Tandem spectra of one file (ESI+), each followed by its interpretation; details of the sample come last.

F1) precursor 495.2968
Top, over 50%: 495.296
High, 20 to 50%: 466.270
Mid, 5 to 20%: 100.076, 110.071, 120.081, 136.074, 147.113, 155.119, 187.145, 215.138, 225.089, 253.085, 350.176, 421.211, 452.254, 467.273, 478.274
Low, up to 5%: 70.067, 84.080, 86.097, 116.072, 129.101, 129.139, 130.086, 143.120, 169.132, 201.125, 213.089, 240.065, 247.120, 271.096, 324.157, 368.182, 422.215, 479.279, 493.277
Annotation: Ion C28H39N4O4+, likely [M+H]+ of C28H38N4O4; structure open. Retention 3.6 min.
Possible structures for C28H38N4O4 [M+H]+ (probability): O=C1CC2NCCCNCCCCN(CCCN1)C(=O)CCc1ccc(O)c(c1)Oc1ccc2cc1 (in silico) (0.14) | O=C1CC2NCCCNCCCCN(CCCN1)C(=O)C(Cc1ccc(O)cc1)c1cc2ccc1O (in silico) (0.03) | not listed (0.83)
Annotated peaks: 84.080: C5H10N+ | 86.097: C5H12N+ | 100.076: C5H10NO+ | 110.071: C5H8N3+ | 116.072: C5H10NO2+ | 120.081: C8H10N+ | 129.101: C6H13N2O+ | 129.139: C7H17N2+ | 130.086: C6H12NO2+ | 147.113: C6H15N2O2+ | 155.119: C8H15N2O+ | 187.145: C9H19N2O2+ | 201.125: C9H17N2O3+ | 213.089: C12H11N3O+• | 215.138: C10H19N2O3+ | 225.089: C13H11N3O+• | 240.065: C14H10NO3+ | 247.120: C12H15N4O2+ | 253.085: C16H13O3+ | 271.096: C16H15O4+ | 324.157: C18H20N4O2+• | 350.176: C22H24NO3+ (loss of C6H15N3O) | 421.211: C25H29N2O4+ (loss of C3H10N2) | 452.254: C26H34N3O4+ (loss of C2H5N) | 466.270: C27H36N3O4+ (loss of CH3N) | 495.296: precursor

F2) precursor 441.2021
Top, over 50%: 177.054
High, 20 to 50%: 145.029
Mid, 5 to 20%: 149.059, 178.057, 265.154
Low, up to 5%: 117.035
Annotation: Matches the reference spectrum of Diferuloyl putrescine. Formula C24H28N2O6, ion [M+H]+, structure COc1cc(C=CC(=O)NCCCCNC(=O)C=Cc2ccc(O)c(OC)c2)ccc1O. Stereochemistry is not determined. Belongs to Phenols. Retention 4.7 min.
Annotated peaks: 145.029: C9H5O2+ | 149.059: C9H9O2+ | 177.054: C10H9O3+ feruloyl acylium | 265.154: C14H21N2O3+ (loss of C10H8O3)

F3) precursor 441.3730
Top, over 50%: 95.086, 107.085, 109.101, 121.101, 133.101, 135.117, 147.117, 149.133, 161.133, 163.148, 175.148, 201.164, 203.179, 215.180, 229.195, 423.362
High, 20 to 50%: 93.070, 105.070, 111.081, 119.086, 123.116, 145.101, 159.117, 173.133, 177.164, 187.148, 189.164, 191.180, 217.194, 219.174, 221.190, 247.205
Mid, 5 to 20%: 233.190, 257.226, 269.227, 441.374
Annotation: Soyaspongenol C, C30H48O2, [M+H]+, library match (level 2). SMILES C1=CC(C)(C)CC2C3=CCC4C5(C)CCC(O)C(C)(CO)C5CCC4(C)C3(C)CCC12C. Compound class: Prenol lipids. Retention 7.6 min.
Annotated peaks: 93.070: C7H9+ | 95.086: C7H11+ | 105.070: C8H9+ | 107.085: C8H11+ | 109.101: C8H13+ | 111.081: C7H11O+ | 119.086: C9H11+ | 121.101: C9H13+ | 123.116: C9H15+ | 133.101: C10H13+ | 135.117: C10H15+ | 145.101: C11H13+ | 147.117: C11H15+ | 149.133: C11H17+ | 159.117: C12H15+ | 161.133: C12H17+ | 163.148: C12H19+ | 173.133: C13H17+ | 175.148: C13H19+ | 177.164: C13H21+ | 187.148: C14H19+ | 189.164: C14H21+ | 191.180: C14H23+ | 201.164: C15H21+ | 203.179: C15H23+ | 215.180: C16H23+ | 217.194: C16H25+ | 219.174: C15H23O+ | 221.190: C15H25O+ | 229.195: C17H25+ | 233.190: C16H25O+ | 247.205: C17H27O+ (loss of C13H22O) | 257.226: C19H29+ (loss of C11H20O2) | 269.227: C20H29+ (loss of C10H20O2) | 423.362: C30H47O+ (loss of H2O) | 441.374: precursor

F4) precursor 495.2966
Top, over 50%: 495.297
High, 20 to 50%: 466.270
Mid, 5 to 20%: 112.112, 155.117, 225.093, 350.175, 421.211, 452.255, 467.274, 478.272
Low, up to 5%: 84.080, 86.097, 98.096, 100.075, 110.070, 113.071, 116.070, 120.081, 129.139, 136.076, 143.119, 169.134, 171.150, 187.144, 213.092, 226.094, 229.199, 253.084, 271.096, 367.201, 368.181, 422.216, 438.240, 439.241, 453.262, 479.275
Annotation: Ion C28H39N4O4+, likely [M+H]+ of C28H38N4O4; structure open. Likely class: Macrolactams. Retention 3.6 min.
Possible structures for C28H38N4O4 [M+H]+ (probability): O=C1CC2NCCCNCCCCN(CCCN1)C(=O)CCc1ccc(O)c(c1)Oc1ccc2cc1 (in silico) (0.18) | not listed (0.82)
Annotated peaks: 84.080: C5H10N+ | 86.097: C5H12N+ | 98.096: C6H12N+ | 112.112: C7H14N+ | 113.071: C5H9N2O+ | 116.070: C5H10NO2+ | 120.081: C8H10N+ | 129.139: C7H17N2+ | 136.076: C8H10NO+ | 143.119: C7H15N2O+ | 155.117: C8H15N2O+ | 169.134: C9H17N2O+ | 171.150: C9H19N2O+ | 187.144: C9H19N2O2+ | 213.092: C14H13O2+ | 271.096: C16H15O4+ | 350.175: C22H24NO3+ (loss of C6H15N3O) | 367.201: C22H27N2O3+ (loss of C6H12N2O) | 421.211: C25H29N2O4+ (loss of C3H10N2) | 438.240: C25H32N3O4+ (loss of C3H7N) | 452.255: C26H34N3O4+ (loss of C2H5N) | 466.270: C27H36N3O4+ (loss of CH3N) | 478.272: C28H36N3O4+ (loss of NH3) | 495.297: precursor

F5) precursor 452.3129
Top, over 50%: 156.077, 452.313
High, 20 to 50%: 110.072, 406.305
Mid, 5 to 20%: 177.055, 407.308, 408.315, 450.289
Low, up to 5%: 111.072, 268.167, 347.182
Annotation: Ion C24H42N3O5+, likely [M+H]+ of C24H41N3O5; structure open. Likely class: Carboxylic acids and derivatives. Retention 4.9 min.
Possible structures for C24H41N3O5 [M+H]+ (probability): O=C(O)CCCCCCCCCCCCCCCCC(=O)NC(Cc1cnc[nH]1)C(=O)O (in silico) (0.12) | O=C(CCCCCCCC1OC1CCCCCCCCO)NC(Cc1cnc[nH]1)C(=O)O (in silico) (0.04) | not listed (0.84)
Annotated peaks: 110.072: C5H8N3+ | 156.077: C6H10N3O2+ | 177.055: C10H9O3+ | 406.305: C23H40N3O3+ (loss of CH2O2) | 452.313: precursor

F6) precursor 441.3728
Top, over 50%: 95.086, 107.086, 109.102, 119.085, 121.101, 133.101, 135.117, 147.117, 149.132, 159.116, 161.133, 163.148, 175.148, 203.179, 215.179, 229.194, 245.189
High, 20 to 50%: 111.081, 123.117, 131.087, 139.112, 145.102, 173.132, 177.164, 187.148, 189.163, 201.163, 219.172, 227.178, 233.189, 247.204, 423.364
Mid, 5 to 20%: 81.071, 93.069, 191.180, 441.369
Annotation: Putatively Soyaspongenol C (C30H48O2, [M+H]+): CC1(C)C=CC2(C)CCC3(C)C(=CCC4C5(C)CCC(O)C(C)(CO)C5CCC43C)C2C1 A positional isomer or stereoisomer could give the same spectrum. Belongs to Prenol lipids. Retention 7.9 min.
Annotated peaks: 93.069: C7H9+ | 95.086: C7H11+ | 107.086: C8H11+ | 109.102: C8H13+ | 111.081: C7H11O+ | 119.085: C9H11+ | 121.101: C9H13+ | 123.117: C9H15+ | 133.101: C10H13+ | 135.117: C10H15+ | 145.102: C11H13+ | 147.117: C11H15+ | 149.132: C11H17+ | 159.116: C12H15+ | 161.133: C12H17+ | 163.148: C12H19+ | 173.132: C13H17+ | 175.148: C13H19+ | 177.164: C13H21+ | 187.148: C14H19+ | 189.163: C14H21+ | 191.180: C14H23+ | 201.163: C15H21+ | 203.179: C15H23+ | 215.179: C16H23+ | 227.178: C17H23+ | 229.194: C17H25+ | 423.364: C30H47O+ (loss of H2O) | 441.369: precursor

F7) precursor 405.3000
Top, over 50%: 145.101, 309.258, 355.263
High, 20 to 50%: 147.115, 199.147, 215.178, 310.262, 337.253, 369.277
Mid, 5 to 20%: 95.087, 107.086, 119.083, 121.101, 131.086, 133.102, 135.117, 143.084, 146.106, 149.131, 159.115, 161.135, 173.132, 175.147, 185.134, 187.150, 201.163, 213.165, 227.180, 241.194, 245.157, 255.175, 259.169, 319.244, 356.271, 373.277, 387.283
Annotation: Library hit: methyl (3alpha)-3-hydroxy-12-oxocholan-24-oate; C25H40O4; [M+H]+; COC(=O)CCC(C)C1CCC2C3CCC4CC(O)CCC4(C)C3CC(=O)C12C. Compound class: Lipids and lipid-like molecules > Steroids and steroid derivatives. Retention 7.1 min.
Annotated peaks: 107.086: C8H11+ | 121.101: C9H13+ | 131.086: C10H11+ | 133.102: C10H13+ | 135.117: C10H15+ | 145.101: C11H13+ | 173.132: C13H17+ | 175.147: C13H19+ | 185.134: C14H17+ | 201.163: C15H21+ | 227.180: C17H23+ (loss of C8H18O4) | 259.169: C17H23O2+ (loss of C8H18O2) | 309.258: C23H33+ (loss of C2H8O4) | 319.244: C24H31+ (loss of CH10O4) | 337.253: C24H33O+ (loss of CH8O3) | 355.263: C24H35O2+ (loss of CH6O2) | 369.277: C25H37O2+ (loss of 2 H2O)

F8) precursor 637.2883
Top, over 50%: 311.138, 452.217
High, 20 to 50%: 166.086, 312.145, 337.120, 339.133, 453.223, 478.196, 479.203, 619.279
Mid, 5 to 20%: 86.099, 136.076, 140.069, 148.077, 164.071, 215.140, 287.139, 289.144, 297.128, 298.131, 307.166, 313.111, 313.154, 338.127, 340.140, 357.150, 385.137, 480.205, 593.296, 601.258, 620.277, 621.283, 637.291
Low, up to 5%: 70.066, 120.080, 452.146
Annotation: Ion C33H41N4O9+, likely [M+H]+ of C33H40N4O9; structure open. Retention 4.1 min.
Possible structures for C33H40N4O9 [M+H]+ (probability): CC1=C(CCC(=O)O)C(=Cc2[nH]c(CC3NC(=O)C(C(O)CO)=C3C)c(C)c2CCC(=O)O)N=C1C=C1NC(=O)C(C)=C1CCO (in silico) (0.06) | Cc1c(C=O)[nH]c(Cc2[nH]c3c(c2C)C(=O)C(C(=O)O)C3c2[nH]c(CC3NC(=O)C(CO)C3C)c(C)c2CCC(=O)O)c1CCO (in silico) (0.04) | not listed (0.90)
Annotated peaks: 70.066: C4H8N+ | 120.080: C8H10N+ | 136.076: C8H10NO+ | 148.077: C9H10NO+ | 164.071: C9H10NO2+ | 166.086: C9H12NO2+ | 215.140: C10H19N2O3+ | 287.139: C16H19N2O3+ | 297.128: C22H17O+ | 307.166: C16H23N2O4+ | 311.138: C18H19N2O3+ | 312.145: C15H22NO6+ | 313.154: C18H21N2O3+ | 337.120: C19H17N2O4+ | 338.127: C22H16N3O+ | 339.133: C19H19N2O4+ | 340.140: C16H22NO7+ | 357.150: C24H21O3+ | 385.137: C15H21N4O8+ | 452.146: C23H22N3O7+ (loss of C10H19NO2) | 452.217: C25H30N3O5+ (loss of C8H11NO4) | 478.196: C26H28N3O6+ (loss of C7H13NO3) | 479.203: C23H31N2O9+ (loss of C10H10N2) | 593.296: C32H41N4O7+ (loss of CO2) | 619.279: C33H39N4O8+ (loss of H2O) | 637.291: precursor

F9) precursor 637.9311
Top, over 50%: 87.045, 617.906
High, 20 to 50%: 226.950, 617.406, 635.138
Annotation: No confident match or formula. Retention 9.2 min.

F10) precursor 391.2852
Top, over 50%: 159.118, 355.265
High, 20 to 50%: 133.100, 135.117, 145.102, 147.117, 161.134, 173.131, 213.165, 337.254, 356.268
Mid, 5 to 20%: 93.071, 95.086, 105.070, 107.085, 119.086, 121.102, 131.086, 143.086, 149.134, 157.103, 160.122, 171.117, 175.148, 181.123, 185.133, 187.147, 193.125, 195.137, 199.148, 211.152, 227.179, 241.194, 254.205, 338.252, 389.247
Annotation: Ion C24H39O4+, likely [M+H]+ of C24H38O4; structure open. Likely class: Steroids and steroid derivatives. Retention 5.3 min.
Possible structures (probability): CC(CCC(=O)O)C1CCC2C3CC(=O)C4CC(O)CCC4(C)C3CCC12C as [M+H]+ (0.16) | 3beta,7beta-Dihydroxychol-5-en-24-oic Acid, CC(CCC(=O)O)C1CCC2C3C(O)C=C4CC(O)CCC4(C)C3CCC12C as [M+H]+ (0.06) | Muricholic acid, CC(CCC(=O)O)C1CCC2C3C(O)C(O)C4CC(O)CCC4(C)C3CCC12C as [M+H-H2O]+ (0.04) | 12alpha-hydroxy-3-oxo-5beta-cholan-24-oate, CC(CCC(=O)O)C1CCC2C3CCC4CC(=O)CCC4(C)C3CC(O)C12C as [M+H]+ (0.04) | not listed (0.70)
Annotated peaks: 93.071: C7H9+ | 95.086: C7H11+ | 105.070: C8H9+ | 107.085: C8H11+ | 119.086: C9H11+ | 121.102: C9H13+ | 131.086: C10H11+ | 133.100: C10H13+ | 135.117: C10H15+ | 143.086: C11H11+ | 145.102: C11H13+ | 147.117: C11H15+ | 159.118: C12H15+ | 171.117: C13H15+ | 175.148: C13H19+ | 181.123: C11H17O2+ | 185.133: C14H17+ | 187.147: C14H19+ | 195.137: C12H19O2+ (loss of C12H20O2) | 199.148: C15H19+ (loss of C9H20O4) | 213.165: C16H21+ (loss of C8H18O4) | 227.179: C17H23+ (loss of C7H16O4) | 241.194: C18H25+ (loss of C6H14O4) | 337.254: C24H33O+ (loss of 3 H2O) | 355.265: C24H35O2+ (loss of 2 H2O)

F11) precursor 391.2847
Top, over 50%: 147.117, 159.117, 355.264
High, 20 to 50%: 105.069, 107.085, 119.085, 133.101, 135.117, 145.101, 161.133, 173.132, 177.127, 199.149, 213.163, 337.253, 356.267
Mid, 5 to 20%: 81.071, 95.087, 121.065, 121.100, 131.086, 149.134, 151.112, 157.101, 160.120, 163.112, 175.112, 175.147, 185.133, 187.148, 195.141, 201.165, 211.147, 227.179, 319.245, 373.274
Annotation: Ion C24H39O4+, likely [M+H]+ of C24H38O4; structure open. Likely class: Steroids and steroid derivatives. Retention 5.5 min.
Possible structures (probability): CC(CCC(=O)O)C1CCC2C3CC(=O)C4CC(O)CCC4(C)C3CCC12C as [M+H]+ (0.16) | 3beta,7beta-Dihydroxychol-5-en-24-oic Acid, CC(CCC(=O)O)C1CCC2C3C(O)C=C4CC(O)CCC4(C)C3CCC12C as [M+H]+ (0.06) | Muricholic acid, CC(CCC(=O)O)C1CCC2C3C(O)C(O)C4CC(O)CCC4(C)C3CCC12C as [M+H-H2O]+ (0.04) | 12alpha-hydroxy-3-oxo-5beta-cholan-24-oate, CC(CCC(=O)O)C1CCC2C3CCC4CC(=O)CCC4(C)C3CC(O)C12C as [M+H]+ (0.04) | not listed (0.70)
Annotated peaks: 105.069: C8H9+ | 107.085: C8H11+ | 119.085: C9H11+ | 121.065: C8H9O+ | 131.086: C10H11+ | 133.101: C10H13+ | 135.117: C10H15+ | 145.101: C11H13+ | 147.117: C11H15+ | 151.112: C10H15O+ | 157.101: C12H13+ | 159.117: C12H15+ | 161.133: C12H17+ | 163.112: C11H15O+ | 173.132: C13H17+ | 175.112: C12H15O+ | 177.127: C12H17O+ | 185.133: C14H17+ | 187.148: C14H19+ | 199.149: C15H19+ (loss of C9H20O4) | 201.165: C15H21+ (loss of C9H18O4) | 213.163: C16H21+ (loss of C8H18O4) | 227.179: C17H23+ (loss of C7H16O4) | 337.253: C24H33O+ (loss of 3 H2O) | 355.264: C24H35O2+ (loss of 2 H2O) | 373.274: C24H37O3+ (loss of H2O)

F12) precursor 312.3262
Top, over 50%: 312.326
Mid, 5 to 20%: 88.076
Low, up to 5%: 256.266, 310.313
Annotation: Ion C20H42NO+, likely [M+H]+ of C20H41NO; structure open. Retention 9.1 min.
Possible structures for C20H41NO [M+H]+ (probability): 4-hexadecylmorpholine, CCCCCCCCCCCCCCCCN1CCOCC1 (0.08) | Icosanamide, CCCCCCCCCCCCCCCCCCCC(N)=O (0.03) | N-hexadecyl-2-methylpropanamide, CCCCCCCCCCCCCCCCNC(=O)C(C)C (0.03) | not listed (0.86)
Annotated peaks: 88.076: C4H10NO+ | 312.326: precursor

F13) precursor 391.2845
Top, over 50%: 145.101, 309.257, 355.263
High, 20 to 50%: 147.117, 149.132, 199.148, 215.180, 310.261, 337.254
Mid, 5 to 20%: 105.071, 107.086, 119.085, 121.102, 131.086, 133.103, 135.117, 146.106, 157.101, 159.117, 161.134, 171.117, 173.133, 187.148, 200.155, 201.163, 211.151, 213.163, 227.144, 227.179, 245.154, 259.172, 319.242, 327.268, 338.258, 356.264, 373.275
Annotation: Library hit: 12-Ketolithocholic acid; C24H38O4; [M+H]+; CC(CCC(=O)O)C1CCC2C3CCC4CC(O)CCC4(C)C3CC(=O)C12C. Stereochemistry is not determined. Class: Lipids and lipid-like molecules / Steroids and steroid derivatives. Retention 6.1 min.
Annotated peaks: 105.071: C8H9+ | 107.086: C8H11+ | 119.085: C9H11+ | 121.102: C9H13+ | 131.086: C10H11+ | 135.117: C10H15+ | 145.101: C11H13+ | 147.117: C11H15+ | 149.132: C11H17+ | 157.101: C12H13+ | 159.117: C12H15+ | 171.117: C13H15+ | 173.133: C13H17+ | 187.148: C14H19+ | 199.148: C15H19+ (loss of C9H20O4) | 201.163: C15H21+ (loss of C9H18O4) | 213.163: C16H21+ (loss of C8H18O4) | 215.180: C16H23+ (loss of C8H16O4) | 227.179: C17H23+ (loss of C7H16O4) | 245.154: C16H21O2+ (loss of C8H18O2) | 309.257: C23H33+ (loss of CH6O4) | 319.242: C24H31+ (loss of H8O4) | 327.268: C23H35O+ (loss of CH2O2 + H2O) | 337.254: C24H33O+ (loss of 3 H2O) | 355.263: C24H35O2+ (loss of 2 H2O) | 373.275: C24H37O3+ (loss of H2O)

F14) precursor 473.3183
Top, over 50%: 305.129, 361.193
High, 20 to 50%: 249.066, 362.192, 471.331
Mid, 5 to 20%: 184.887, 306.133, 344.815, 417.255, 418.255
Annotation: Ion C29H46O3P+, likely [M+H]+ of C29H45O3P; structure open. Likely class: Benzene and substituted derivatives. Retention 9.3 min.
Possible structures for C29H45O3P [M+H]+ (probability): CC(C)(C)c1ccc(OP(C)(=O)Oc2ccc(C(C)(C)C)cc2C(C)(C)C)c(C(C)(C)C)c1 (0.25) | bis(2,4-ditert-butylphenyl) methyl phosphite, COP(Oc1ccc(C(C)(C)C)cc1C(C)(C)C)Oc1ccc(C(C)(C)C)cc1C(C)(C)C (0.14) | Cc1cc(C(C)(C)C)c(OP(O)Oc2ccc(C(C)(C)C)cc2C(C)(C)C)c(C(C)(C)C)c1 (0.11) | not listed (0.50)
Annotated peaks: 249.066: C13H14O3P+ | 305.129: C17H22O3P+ (loss of C12H24) | 361.193: C21H30O3P+ (loss of C8H16) | 417.255: C25H38O3P+ (loss of C4H8)

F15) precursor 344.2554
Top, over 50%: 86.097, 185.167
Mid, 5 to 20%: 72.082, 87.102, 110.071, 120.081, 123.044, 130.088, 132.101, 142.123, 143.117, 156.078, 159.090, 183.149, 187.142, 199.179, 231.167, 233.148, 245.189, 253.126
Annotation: Ion C17H34N3O4+, likely [M+H]+ of C17H33N3O4; structure open. Retention 3.8 min.
Annotated peaks: 86.097: C5H12N+ | 110.071: C5H8N3+ | 120.081: C8H10N+ | 123.044: C7H7O2+ | 142.123: C8H16NO+ | 143.117: C7H15N2O+ | 183.149: C10H19N2O+ (loss of C7H15NO3) | 245.189: C15H23N3+•

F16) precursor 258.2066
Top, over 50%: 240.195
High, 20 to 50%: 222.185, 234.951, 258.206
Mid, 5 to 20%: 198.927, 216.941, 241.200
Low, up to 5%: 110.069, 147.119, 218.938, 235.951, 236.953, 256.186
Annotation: Ion C14H28NO3+, likely [M+H]+ of C14H27NO3; structure open. Retention 3.7 min.
Annotated peaks: 222.185: C14H24NO+ (loss of 2 H2O) | 240.195: C14H26NO2+ (loss of H2O) | 258.206: precursor

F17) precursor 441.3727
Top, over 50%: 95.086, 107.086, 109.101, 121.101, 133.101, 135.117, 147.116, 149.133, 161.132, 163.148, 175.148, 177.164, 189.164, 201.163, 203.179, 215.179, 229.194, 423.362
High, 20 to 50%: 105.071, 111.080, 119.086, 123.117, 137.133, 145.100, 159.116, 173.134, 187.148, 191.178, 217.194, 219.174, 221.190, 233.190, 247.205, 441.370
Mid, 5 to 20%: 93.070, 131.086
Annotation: Putatively Soyaspongenol C (C30H48O2, [M+H]+): CC1(C)C=CC2(C)CCC3(C)C(=CCC4C5(C)CCC(O)C(C)(CO)C5CCC43C)C2C1. Class: Lipids and lipid-like molecules > Prenol lipids. Retention 7.6 min.
Annotated peaks: 93.070: C7H9+ | 95.086: C7H11+ | 105.071: C8H9+ | 107.086: C8H11+ | 109.101: C8H13+ | 111.080: C7H11O+ | 119.086: C9H11+ | 121.101: C9H13+ | 123.117: C9H15+ | 131.086: C10H11+ | 133.101: C10H13+ | 135.117: C10H15+ | 137.133: C10H17+ | 145.100: C11H13+ | 147.116: C11H15+ | 149.133: C11H17+ | 159.116: C12H15+ | 161.132: C12H17+ | 163.148: C12H19+ | 173.134: C13H17+ | 175.148: C13H19+ | 177.164: C13H21+ | 187.148: C14H19+ | 189.164: C14H21+ | 191.178: C14H23+ | 201.163: C15H21+ | 203.179: C15H23+ | 215.179: C16H23+ | 217.194: C16H25+ | 219.174: C15H23O+ | 221.190: C15H25O+ | 233.190: C16H25O+ | 247.205: C17H27O+ (loss of C13H22O) | 423.362: C30H47O+ (loss of H2O) | 441.370: precursor

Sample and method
Organism: Mus musculus
Instrument: maXis
Preparation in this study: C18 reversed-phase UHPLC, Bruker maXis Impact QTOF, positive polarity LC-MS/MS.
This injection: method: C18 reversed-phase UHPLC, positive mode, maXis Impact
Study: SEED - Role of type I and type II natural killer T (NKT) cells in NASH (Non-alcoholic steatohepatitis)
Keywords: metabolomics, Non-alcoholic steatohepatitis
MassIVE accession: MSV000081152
